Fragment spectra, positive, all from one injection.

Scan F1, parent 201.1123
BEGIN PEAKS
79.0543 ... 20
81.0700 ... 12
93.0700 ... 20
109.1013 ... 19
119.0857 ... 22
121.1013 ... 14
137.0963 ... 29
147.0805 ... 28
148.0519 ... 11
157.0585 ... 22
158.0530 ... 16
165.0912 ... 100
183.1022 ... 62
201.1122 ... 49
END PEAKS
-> The ion is C10H17O4+. Observed at 2.1 min.
Peak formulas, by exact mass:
- 79.0543 C6H7+
- 81.0700 C6H9+
- 93.0700 C7H9+
- 109.1013 C8H13+
- 119.0857 C9H11+
- 137.0963 C9H13O+
- 147.0805 C10H11O+
- 165.0912 C10H13O2+
- 183.1022 C10H15O3+
- 201.1122 C10H17O4+ (precursor)

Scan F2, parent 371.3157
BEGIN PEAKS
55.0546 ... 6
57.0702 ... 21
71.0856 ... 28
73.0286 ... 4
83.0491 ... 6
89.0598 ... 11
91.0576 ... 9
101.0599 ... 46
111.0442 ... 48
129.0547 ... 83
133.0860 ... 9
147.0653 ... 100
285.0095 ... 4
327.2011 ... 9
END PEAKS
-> Formula C22H42O4, ion [M+H]+. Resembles Di(2-ethylhexyl) adipate (CCCCC(CC)COC(=O)CCCCC(=O)OCC(CC)CCCC) but not peak for peak; possibly an isomer. Observed at 2.2 min.
Peak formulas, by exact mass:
- 55.0546 C4H7+
- 57.0702 C4H9+
- 71.0856 C5H11+
- 101.0599 C5H9O2+
- 111.0442 C6H7O2+
- 129.0547 C6H9O3+
- 147.0653 C6H11O4+

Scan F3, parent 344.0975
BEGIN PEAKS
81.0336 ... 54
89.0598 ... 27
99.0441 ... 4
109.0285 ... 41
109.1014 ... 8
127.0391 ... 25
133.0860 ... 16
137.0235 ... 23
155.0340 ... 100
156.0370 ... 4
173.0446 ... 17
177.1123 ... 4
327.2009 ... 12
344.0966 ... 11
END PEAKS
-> The ion is C14H18NO9+. Observed at 2.1 min.
Peak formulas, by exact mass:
- 81.0336 C5H5O+
- 89.0598 C4H9O2+
- 99.0441 C5H7O2+
- 109.0285 C6H5O2+
- 109.1014 C8H13+
- 127.0391 C6H7O3+
- 133.0860 C6H13O3+
- 137.0235 C7H5O3+
- 155.0340 C7H7O4+
- 173.0446 C7H9O5+
- 344.0966 C14H18NO9+ (precursor)

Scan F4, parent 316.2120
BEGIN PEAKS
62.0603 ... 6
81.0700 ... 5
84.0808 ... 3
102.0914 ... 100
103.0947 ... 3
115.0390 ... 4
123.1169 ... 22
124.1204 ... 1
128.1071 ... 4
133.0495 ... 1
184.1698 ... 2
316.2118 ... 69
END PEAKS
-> Ion C16H30NO5+, likely [M+H]+ of C16H29NO5; structure open. Observed at 2.2 min.
Peak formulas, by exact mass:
- 62.0603 C2H8NO+
- 81.0700 C6H9+
- 102.0914 C5H12NO+
- 123.1169 C9H15+
- 316.2118 C16H30NO5+ (precursor)
Possible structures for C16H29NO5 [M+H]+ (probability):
- 0.11 COC(=O)CCC(=O)OCCN1C(C)(C)CC(O)CC1(C)C
- 0.03 CC1(C)CC(OC(=O)CCCC(=O)O)CC(C)(C)N1CCO (in silico)
- 0.03 COC(=O)CCC(=O)OC1CC(C)(C)N(CCO)C(C)(C)C1 (in silico)
- 0.83 none of these

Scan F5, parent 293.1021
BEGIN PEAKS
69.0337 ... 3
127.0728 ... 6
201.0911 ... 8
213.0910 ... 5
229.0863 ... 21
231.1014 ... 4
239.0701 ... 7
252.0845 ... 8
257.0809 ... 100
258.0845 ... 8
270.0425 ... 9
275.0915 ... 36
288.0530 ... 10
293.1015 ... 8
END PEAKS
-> Tentative: Altenuene (C15H16O6, [M+H]+), COc1cc(O)c2c(c1)C1=CC(O)C(O)CC1(C)OC2=O, or a close isomer. Observed at 2.1 min.
Peak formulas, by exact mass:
- 69.0337 C4H5O+
- 201.0911 C13H13O2+
- 213.0910 C14H13O2+
- 229.0863 C14H13O3+
- 231.1014 C14H15O3+
- 239.0701 C15H11O3+
- 257.0809 C15H13O4+
- 275.0915 C15H15O5+
- 293.1015 C15H17O6+ (precursor)

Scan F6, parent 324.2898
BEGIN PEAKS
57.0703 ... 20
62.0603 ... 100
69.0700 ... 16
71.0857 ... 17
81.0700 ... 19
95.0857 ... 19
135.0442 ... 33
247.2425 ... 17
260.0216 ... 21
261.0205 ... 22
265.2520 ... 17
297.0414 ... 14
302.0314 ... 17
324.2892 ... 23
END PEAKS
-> N-acylethanolamine; NAE 18:2; C20H37NO2; [M+H]+. Observed at 2.1 min.
Peak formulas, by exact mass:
- 57.0703 C4H9+
- 62.0603 C2H8NO+
- 69.0700 C5H9+
- 71.0857 C5H11+
- 81.0700 C6H9+
- 95.0857 C7H11+
- 247.2425 C18H31+
- 265.2520 C18H33O+
- 324.2892 C20H38NO2+ (precursor)

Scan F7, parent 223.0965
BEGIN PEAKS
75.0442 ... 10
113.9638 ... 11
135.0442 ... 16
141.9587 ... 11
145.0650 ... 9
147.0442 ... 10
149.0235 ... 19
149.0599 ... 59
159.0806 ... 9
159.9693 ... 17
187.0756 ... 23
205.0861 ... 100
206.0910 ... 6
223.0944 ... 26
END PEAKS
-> Ion C12H15O4+, likely [M+H]+ of C12H14O4; structure open. Observed at 2.1 min.
Peak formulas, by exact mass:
- 75.0442 C3H7O2+
- 135.0442 C8H7O2+
- 145.0650 C10H9O+
- 147.0442 C9H7O2+
- 149.0235 C8H5O3+
- 149.0599 C9H9O2+
- 159.0806 C11H11O+
- 187.0756 C12H11O2+
- 205.0861 C12H13O3+
- 223.0944 C12H15O4+ (precursor)

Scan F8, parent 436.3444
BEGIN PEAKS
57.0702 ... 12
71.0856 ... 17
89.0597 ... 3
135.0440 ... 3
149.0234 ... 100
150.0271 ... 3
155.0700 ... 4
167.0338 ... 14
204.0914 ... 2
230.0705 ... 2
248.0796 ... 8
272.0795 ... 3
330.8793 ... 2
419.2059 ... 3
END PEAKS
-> Ion C26H46NO4+, likely [M+NH4]+ of C26H42O4; structure open. Observed at 2.2 min.
Peak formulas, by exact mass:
- 57.0702 C4H9+
- 71.0856 C5H11+
- 149.0234 C8H5O3+
- 167.0338 C8H7O4+
Possible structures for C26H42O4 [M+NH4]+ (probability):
- 0.11 Dinonyl phthalate, CCCCCCCCCOC(=O)c1ccccc1C(=O)OCCCCCCCCC
- 0.05 Octyl decyl phthalate, CCCCCCCCCCOC(=O)c1ccccc1C(=O)OCCCCCCCC
- 0.04 1-O-heptyl 2-O-undecyl benzene-1,2-dicarboxylate, CCCCCCCCCCCOC(=O)c1ccccc1C(=O)OCCCCCCC
- 0.03 bis(2-ethylheptyl) benzene-1,2-dicarboxylate, CCCCCC(CC)COC(=O)c1ccccc1C(=O)OCC(CC)CCCCC
- 0.77 none of these

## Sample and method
Species: Alternaria
Acquired on: Q Exactive
Study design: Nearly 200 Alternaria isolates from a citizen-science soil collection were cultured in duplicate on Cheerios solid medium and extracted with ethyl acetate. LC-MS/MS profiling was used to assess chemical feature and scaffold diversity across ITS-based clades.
Sample metadata: method: C18 reverse phase, positive ESI, Q Exactive; time: 3 weeks; extract: ethyl acetate; material: fungal culture extract
Title: Chemical and Genetic Fungal Diversity
Repository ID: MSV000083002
